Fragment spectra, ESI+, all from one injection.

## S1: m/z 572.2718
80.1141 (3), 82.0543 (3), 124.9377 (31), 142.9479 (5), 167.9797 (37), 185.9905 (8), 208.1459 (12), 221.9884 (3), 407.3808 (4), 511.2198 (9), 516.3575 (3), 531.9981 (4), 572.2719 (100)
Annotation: Unknown. Elutes at 987 s.

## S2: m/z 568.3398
60.0810 (8, C3H10N+), 86.0964 (23, C5H12N+), 104.1070 (72, C5H14NO+), 124.9998 (8, C2H6O4P+), 184.0734 (100, C5H15NO4P+), 198.0918 (1), 323.7854 (1), 504.9123 (2), 550.3302 (11, C30H49NO6P+ loss of H2O), 568.3391 (34, C30H51NO7P+ precursor)
Annotation: LPC 22:6, C30H50NO7P, [M+H]+; lysophosphatidylcholine by its class-specific fragments. Elutes at 989 s.

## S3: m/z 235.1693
57.0703 (15, C4H9+ loss of C11H14O2), 73.0284 (11, C3H5O2+ loss of C12H18), 74.0317 (6), 149.9477 (3), 179.1067 (18, C11H15O2+ loss of C4H8), 189.0956 (10), 235.1695 (100, C15H23O2+ precursor)
Annotation: Ion C15H23O2+, likely [M+H]+ of C15H22O2; structure open. Confidence 0.96. Elutes at 989 s.
Structure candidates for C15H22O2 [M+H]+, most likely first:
3,5-Ditert-butyl-4-hydroxybenzaldehyde, CC(C)(C)c1cc(C=O)cc(C(C)(C)C)c1O: 0.44
3,5-Di-tert-butylsalicylaldehyde, CC(C)(C)c1cc(C=O)c(O)c(C(C)(C)C)c1: 0.08
something else: 0.48

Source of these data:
Mass spectrometer: Q Exactive HF
Preparation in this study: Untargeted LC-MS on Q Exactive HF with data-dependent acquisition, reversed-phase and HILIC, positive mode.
Study design: Study of how the MYC co-factor Host Cell Factor-1 contributes to MYC-driven gene expression in a B cell lymphoma model using loss and gain of function.
Sample metadata: run type: pooled QC; method: reversed-phase LC, positive mode, DDA
Project: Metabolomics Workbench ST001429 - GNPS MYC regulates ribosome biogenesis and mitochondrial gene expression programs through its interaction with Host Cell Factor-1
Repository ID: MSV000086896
